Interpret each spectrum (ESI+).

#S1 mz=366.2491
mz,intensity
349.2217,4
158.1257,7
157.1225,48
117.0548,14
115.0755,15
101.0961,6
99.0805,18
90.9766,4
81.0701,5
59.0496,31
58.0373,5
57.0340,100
C17H36NO7+; most likely C17H32O7 as [M+NH4]+. No structure assigned. Retention time: 3.9 min.
Peak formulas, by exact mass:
  57.0340: C3H5O+
  59.0496: C3H7O+
  81.0701: C6H9+
  99.0805: C6H11O+
  101.0961: C6H13O+
  115.0755: C6H11O2+
  117.0548: C5H9O3+
  157.1225: C9H17O2+
  349.2217: C17H33O7+ (loss of NH3)

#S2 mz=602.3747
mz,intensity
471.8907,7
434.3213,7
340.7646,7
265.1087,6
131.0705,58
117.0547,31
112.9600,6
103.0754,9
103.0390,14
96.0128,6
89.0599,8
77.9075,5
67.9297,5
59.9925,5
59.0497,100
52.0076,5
C27H56NO13+; most likely C27H52O13 as [M+NH4]+. No structure assigned. Likely class: Carboxylic acids and derivatives. Retention time: 3.8 min.
Possible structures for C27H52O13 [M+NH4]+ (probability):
  CC(C)(C)OC(=O)CCOCCOCCOCCOCCOCCOCCOCCOCCOCCOCC=O, p=0.16
  COC(=O)CCOCCOCCOCCOCCOCCOCCOCCOCCOCCC(=O)OC(C)(C)C, p=0.08
  CCOC(=O)COCCOCCOCCOCCOCCOCCOCCOCCOCCC(=O)OC(C)(C)C (in silico), p=0.06
  CCOC(=O)CCOCCOCCOCCOCCOCCOCCOCCOCCOCC(=O)OC(C)(C)C, p=0.06
  something else, p=0.64
Peak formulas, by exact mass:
  59.0497: C3H7O+
  89.0599: C4H9O2+
  103.0390: C4H7O3+
  103.0754: C5H11O2+
  117.0547: C5H9O3+
  131.0705: C6H11O3+

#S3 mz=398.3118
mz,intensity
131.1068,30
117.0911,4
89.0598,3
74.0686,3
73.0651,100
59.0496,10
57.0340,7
C19H44NO7+; most likely C19H40O7 as [M+NH4]+. No structure assigned. Likely class: Organooxygen compounds. Retention time: 3.8 min.
Possible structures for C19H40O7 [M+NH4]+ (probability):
  COCC(C)OCC(C)OCC(C)OCC(C)OCC(C)OCC(C)O, p=0.21
  COC(C)COC(C)COC(C)COC(C)COC(C)COC(C)CO, p=0.07
  something else, p=0.72
Peak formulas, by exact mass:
  57.0340: C3H5O+
  59.0496: C3H7O+
  73.0651: C4H9O+
  117.0911: C6H13O2+
  131.1068: C7H15O2+

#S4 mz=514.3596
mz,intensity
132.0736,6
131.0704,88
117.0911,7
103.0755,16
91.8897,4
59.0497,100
C24H52NO10+; most likely C24H48O10 as [M+NH4]+. No structure assigned. Retention time: 3.8 min.
Possible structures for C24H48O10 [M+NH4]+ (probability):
  CC(O)COC(C)COC(C)COC(C)COC(C)COC(C)COC(C)COC(C)C(=O)O (in silico), p=0.16
  CC(O)COC(C)COC(C)COC(C)C(=O)OC(C)COC(C)COC(C)COC(C)CO, p=0.08
  CC(O)COC(C)COC(C)COC(C)COC(C)COC(C)COC(C)COCCC(=O)O, p=0.04
  something else, p=0.72
Peak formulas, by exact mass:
  59.0497: C3H7O+
  103.0755: C5H11O2+
  117.0911: C6H13O2+
  131.0704: C6H11O3+

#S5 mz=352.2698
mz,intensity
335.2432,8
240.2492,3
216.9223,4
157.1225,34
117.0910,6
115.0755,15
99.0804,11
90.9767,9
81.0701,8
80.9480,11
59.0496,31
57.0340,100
C17H38NO6+; most likely C17H34O6 as [M+NH4]+. No structure assigned. Retention time: 3.7 min.
Peak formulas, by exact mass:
  57.0340: C3H5O+
  59.0496: C3H7O+
  81.0701: C6H9+
  99.0804: C6H11O+
  115.0755: C6H11O2+
  117.0910: C6H13O2+
  157.1225: C9H17O2+ (loss of C8H21NO4)
  335.2432: C17H35O6+ (loss of NH3)

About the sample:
Species: Homo sapiens
Instrument: Q Exactive
Material: human milk
